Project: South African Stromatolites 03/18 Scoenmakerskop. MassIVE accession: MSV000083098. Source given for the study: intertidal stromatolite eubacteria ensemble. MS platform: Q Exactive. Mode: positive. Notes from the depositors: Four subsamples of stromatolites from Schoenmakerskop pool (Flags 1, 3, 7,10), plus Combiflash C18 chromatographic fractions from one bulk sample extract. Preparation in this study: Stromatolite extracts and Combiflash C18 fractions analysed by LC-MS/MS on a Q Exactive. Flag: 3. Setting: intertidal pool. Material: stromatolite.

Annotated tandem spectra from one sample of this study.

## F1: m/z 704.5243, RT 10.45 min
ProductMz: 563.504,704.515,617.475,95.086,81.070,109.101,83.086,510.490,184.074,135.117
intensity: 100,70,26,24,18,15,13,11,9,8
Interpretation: Formula only (level 4): ion C38H75NO8P+; adduct uncertain.
Peaks: 81.070: C6H9+; 83.086: C6H11+; 95.086: C7H11+; 109.101: C8H13+; 135.117: C10H15+; 184.074: C5H15NO4P+; 510.490: C32H64NO3+; 563.504: C36H67O4+; 704.515: precursor

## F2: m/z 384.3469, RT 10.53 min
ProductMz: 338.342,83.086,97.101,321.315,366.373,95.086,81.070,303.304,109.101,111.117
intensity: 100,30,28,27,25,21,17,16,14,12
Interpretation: Likely formula C23H45NO3 ([M+H]+, ion C23H46NO3+).
Ranked candidates for C23H45NO3 [M+H]+: 23-amino-23-oxotricosanoic acid, NC(=O)CCCCCCCCCCCCCCCCCCCCCC(=O)O 14%; something else 86%
Peaks: 81.070: C6H9+; 83.086: C6H11+; 95.086: C7H11+; 97.101: C7H13+; 109.101: C8H13+; 111.117: C8H15+; 303.304: C22H39+ (loss of CH7NO3); 321.315: C22H41O+ (loss of CH5NO2); 338.342: C22H44NO+ (loss of CH2O2)

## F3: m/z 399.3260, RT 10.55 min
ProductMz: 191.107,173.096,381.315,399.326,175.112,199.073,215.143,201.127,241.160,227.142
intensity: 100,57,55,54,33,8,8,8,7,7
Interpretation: Likely formula C27H42O2 ([M+H]+, ion C27H43O2+). Class: Steroids and steroid derivatives.
Ranked candidates for C27H42O2 [M+H]+: CC(C)CCCC(C)C1CCC2C3=C(CCC21C)C1(C)CCC(O)CC1=CC3=O 44%; CC1=C(C=CC2=CCCC3(C)C2CCC3C(C)CCCC(C)C)CC(O)CC1=O 6%; something else 50%
Peaks: 173.096: C12H13O+; 175.112: C12H15O+; 191.107: C12H15O2+; 201.127: C14H17O+; 215.143: C15H19O+; 227.142: C16H19O+; 241.160: C17H21O+; 381.315: C27H41O+ (loss of H2O); 399.326: precursor

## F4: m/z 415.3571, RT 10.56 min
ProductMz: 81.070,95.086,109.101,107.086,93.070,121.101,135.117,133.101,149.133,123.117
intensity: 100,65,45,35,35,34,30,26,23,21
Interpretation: The ion is C28H47O2+.
Peaks: 81.070: C6H9+; 93.070: C7H9+; 95.086: C7H11+; 107.086: C8H11+; 109.101: C8H13+; 121.101: C9H13+; 123.117: C9H15+; 133.101: C10H13+; 135.117: C10H15+; 149.133: C11H17+

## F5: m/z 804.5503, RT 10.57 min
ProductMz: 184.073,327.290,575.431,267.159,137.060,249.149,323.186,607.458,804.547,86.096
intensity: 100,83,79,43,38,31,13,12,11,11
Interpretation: Lipid: PC 38:7 (C46H78NO8P, [M+H]+).
Peaks: 86.096: C5H12N+; 137.060: C8H9O2+; 184.073: C5H15NO4P+; 249.149: C15H21O3+; 267.159: C15H23O4+; 323.186: C18H27O5+; 327.290: C20H39O3+; 804.547: precursor

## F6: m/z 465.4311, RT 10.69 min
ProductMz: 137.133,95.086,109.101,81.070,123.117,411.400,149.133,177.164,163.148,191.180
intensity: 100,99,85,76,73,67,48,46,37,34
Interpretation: Tentative composition C30H57O3+.
Peaks: 81.070: C6H9+; 95.086: C7H11+; 109.101: C8H13+; 123.117: C9H15+; 137.133: C10H17+; 149.133: C11H17+; 163.148: C12H19+; 177.164: C13H21+; 191.180: C14H23+; 411.400: C30H51+ (loss of 3 H2O)

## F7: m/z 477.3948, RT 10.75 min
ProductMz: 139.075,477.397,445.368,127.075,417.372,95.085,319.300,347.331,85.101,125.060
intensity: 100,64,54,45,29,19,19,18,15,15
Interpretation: The ion is C30H53O4+.
Peaks: 85.101: C6H13+; 95.085: C7H11+; 125.060: C7H9O2+; 127.075: C7H11O2+; 139.075: C8H11O2+; 319.300: C22H39O+; 347.331: C24H43O+; 417.372: C28H49O2+ (loss of C2H4O2); 445.368: C29H49O3+ (loss of CH4O); 477.397: precursor

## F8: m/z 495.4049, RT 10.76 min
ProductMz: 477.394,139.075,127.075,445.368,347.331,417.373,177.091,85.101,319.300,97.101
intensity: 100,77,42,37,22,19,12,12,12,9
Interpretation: The ion is C30H55O5+.
Peaks: 85.101: C6H13+; 97.101: C7H13+; 127.075: C7H11O2+; 139.075: C8H11O2+; 177.091: C11H13O2+; 319.300: C22H39O+; 347.331: C24H43O+; 417.373: C28H49O2+ (loss of C2H6O3); 445.368: C29H49O3+ (loss of CH6O2); 477.394: C30H53O4+ (loss of H2O)

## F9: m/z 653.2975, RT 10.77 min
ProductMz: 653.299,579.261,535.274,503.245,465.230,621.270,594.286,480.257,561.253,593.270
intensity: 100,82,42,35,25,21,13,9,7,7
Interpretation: Likely formula C37H40N4O7 ([M+H]+, ion C37H41N4O7+). Class: Tetrapyrroles and derivatives.
Ranked candidates for C37H40N4O7 [M+H]+: C=Cc1c(C)c2cc3nc(c4c5nc(cc6[nH]c(cc1[nH]2)c(C)c6CC)C(C)=C5C(=O)OC4(OC)C(=O)OC)C(CCC(=O)OC)C3C 16%; C=Cc1c2[nH]c(c1C)C=C1N=C(C(=C(O)C(=O)OC)C3=NC(=CC4=NC(=C2)C(C)=C4CC)C(C)=C3C(=O)OC)C(CCC(=O)OC)C1C 16%; CCC1=C(C=O)c2cc3[nH]c(cc4nc(c5c6[nH]c(cc1n2)c(C)c6C(=O)C5(OC)C(=O)OC)C(CCC(=O)OC)C4C)c(C)c3CC (in silico) 3%; something else 65%
Peaks: 535.274: C35H37NO4+•; 579.261: C34H35N4O5+ (loss of C3H6O2); 621.270: C36H37N4O6+ (loss of CH4O); 653.299: precursor

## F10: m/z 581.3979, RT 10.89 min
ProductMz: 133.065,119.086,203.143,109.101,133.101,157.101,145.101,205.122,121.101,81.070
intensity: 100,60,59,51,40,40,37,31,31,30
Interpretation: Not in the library, but it fragments like Canthaxanthin (Euglenanone) (CC(C=CC=C(C)C=CC1=C(C)C(=O)CCC1(C)C)=CC=CC=C(C)C=CC=C(C)C=CC1=C(C)C(=O)CCC1(C)C) offset by +15.9949 = +O. Likely C40H52O3, observed as [M+H]+. Treat the relationship as a lead only.
Peaks: 81.070: C6H9+; 109.101: C8H13+; 119.086: C9H11+; 121.101: C9H13+; 133.065: C9H9O+; 133.101: C10H13+; 145.101: C11H13+; 157.101: C12H13+; 203.143: C14H19O+

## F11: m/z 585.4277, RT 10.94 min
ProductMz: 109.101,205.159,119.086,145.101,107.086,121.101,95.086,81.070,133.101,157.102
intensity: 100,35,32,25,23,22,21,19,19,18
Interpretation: The ion is C40H57O3+. Class: Prenol lipids.
Peaks: 81.070: C6H9+; 95.086: C7H11+; 107.086: C8H11+; 109.101: C8H13+; 119.086: C9H11+; 121.101: C9H13+; 133.101: C10H13+; 145.101: C11H13+; 157.102: C12H13+; 205.159: C14H21O+

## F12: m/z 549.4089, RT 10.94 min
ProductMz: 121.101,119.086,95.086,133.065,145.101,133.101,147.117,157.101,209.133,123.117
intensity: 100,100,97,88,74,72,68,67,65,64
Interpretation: Tentative composition C40H53O+. Class: Prenol lipids.
Peaks: 95.086: C7H11+; 119.086: C9H11+; 121.101: C9H13+; 123.117: C9H15+; 133.065: C9H9O+; 133.101: C10H13+; 145.101: C11H13+; 147.117: C11H15+; 157.101: C12H13+; 209.133: C16H17+

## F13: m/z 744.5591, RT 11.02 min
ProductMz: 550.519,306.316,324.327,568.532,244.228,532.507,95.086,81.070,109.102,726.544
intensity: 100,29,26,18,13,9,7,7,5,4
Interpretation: Likely formula C41H77NO10 ([M+H]+, ion C41H78NO10+). Class: Sphingolipids.
Ranked candidates for C41H77NO10 [M+H]+: CCCCCCCCCCCCC(O)C(=O)NC(COC1OC(C(=O)O)C(O)C(O)C1O)C(O)CCCCCCCCCC1CC1CCCCCC 30%; something else 70%
Peaks: 81.070: C6H9+; 95.086: C7H11+; 109.102: C8H13+; 244.228: C14H30NO2+; 306.316: C21H40N+; 324.327: C21H42NO+; 532.507: C35H66NO2+; 550.519: C35H68NO3+; 568.532: C35H70NO4+

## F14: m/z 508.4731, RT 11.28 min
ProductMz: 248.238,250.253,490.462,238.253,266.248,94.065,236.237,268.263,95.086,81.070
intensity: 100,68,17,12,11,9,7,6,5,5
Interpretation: [M+H]+ of Cer 32:2;O2, C32H61NO3.
Peaks: 81.070: C6H9+; 94.065: C6H8N+; 95.086: C7H11+; 236.237: C16H30N+; 238.253: C16H32N+; 248.238: C17H30N+; 250.253: C17H32N+; 266.248: C17H32NO+; 268.263: C17H34NO+; 490.462: C32H60NO2+ (loss of H2O)

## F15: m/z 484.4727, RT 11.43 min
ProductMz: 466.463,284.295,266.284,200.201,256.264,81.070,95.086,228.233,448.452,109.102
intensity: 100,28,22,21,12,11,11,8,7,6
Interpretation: Likely formula C30H61NO3 ([M+H]+, ion C30H62NO3+). Class: Sphingolipids.
Peaks: 81.070: C6H9+; 95.086: C7H11+; 109.102: C8H13+; 200.201: C12H26NO+; 228.233: C14H30NO+; 256.264: C16H34NO+; 266.284: C18H36N+; 284.295: C18H38NO+; 448.452: C30H58NO+ (loss of 2 H2O); 466.463: C30H60NO2+ (loss of H2O)

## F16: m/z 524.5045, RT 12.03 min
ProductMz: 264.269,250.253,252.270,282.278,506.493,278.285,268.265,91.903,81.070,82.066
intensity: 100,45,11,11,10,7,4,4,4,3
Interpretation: Cer 33:1;O2, C33H65NO3, [M+H]+; ceramide by its class-specific fragments.
Peaks: 250.253: C17H32N+; 252.270: C17H34N+; 264.269: C18H34N+; 268.265: C17H34NO+; 278.285: C19H36N+; 282.278: C18H36NO+; 506.493: C33H64NO2+ (loss of H2O)

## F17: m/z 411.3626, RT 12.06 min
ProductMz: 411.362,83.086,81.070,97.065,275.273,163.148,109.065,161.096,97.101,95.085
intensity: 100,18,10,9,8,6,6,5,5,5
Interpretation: Likely formula C29H46O ([M+H]+, ion C29H47O+). Class: Steroids and steroid derivatives.
Ranked candidates for C29H46O [M+H]+: Stigmasta-4,6-dien-3-one, CCC(CCC(C)C1CCC2C3C=CC4=CC(=O)CCC4(C)C3CCC12C)C(C)C 40%; Stigmasta-3,5-dien-7-one, CCC(CCC(C)C1CCC2C3C(=O)C=C4C=CCCC4(C)C3CCC12C)C(C)C 6%; CCC(CCC(C)C1CCC2C3CC(=O)C4=CC=CCC4(C)C3CCC12C)C(C)C 4%; something else 50%
Peaks: 81.070: C6H9+; 83.086: C6H11+; 95.085: C7H11+; 97.065: C6H9O+; 97.101: C7H13+; 109.065: C7H9O+; 161.096: C11H13O+; 163.148: C12H19+; 275.273: C20H35+; 411.362: precursor

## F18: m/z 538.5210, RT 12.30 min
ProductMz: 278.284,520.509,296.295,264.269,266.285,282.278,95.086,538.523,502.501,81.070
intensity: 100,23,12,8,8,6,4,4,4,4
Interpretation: Likely formula C34H67NO3 ([M+H]+, ion C34H68NO3+). Class: Sphingolipids.
Peaks: 264.269: C18H34N+; 266.285: C18H36N+; 278.284: C19H36N+; 296.295: C19H38NO+; 520.509: C34H66NO2+ (loss of H2O); 538.523: precursor

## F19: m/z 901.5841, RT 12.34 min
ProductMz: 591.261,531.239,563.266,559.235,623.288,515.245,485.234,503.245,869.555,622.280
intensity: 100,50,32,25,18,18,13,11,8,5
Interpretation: Likely formula C56H76N4O6 ([M+H]+, ion C56H77N4O6+). Class: Tetrapyrroles and derivatives.
Peaks: 531.239: C33H31N4O3+; 559.235: C34H31N4O4+; 563.266: C34H35N4O4+; 591.261: C35H35N4O5+; 623.288: C36H39N4O6+; 869.555: C55H73N4O5+ (loss of CH4O)

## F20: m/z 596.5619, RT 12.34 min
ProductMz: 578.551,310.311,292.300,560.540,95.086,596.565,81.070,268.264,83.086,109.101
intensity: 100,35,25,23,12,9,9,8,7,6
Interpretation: [M+H]+ of Cer 37:1;O3, C37H73NO4.
Peaks: 81.070: C6H9+; 83.086: C6H11+; 95.086: C7H11+; 109.101: C8H13+; 268.264: C17H34NO+; 292.300: C20H38N+; 310.311: C20H40NO+; 560.540: C37H70NO2+ (loss of 2 H2O); 578.551: C37H72NO3+ (loss of H2O); 596.565: precursor
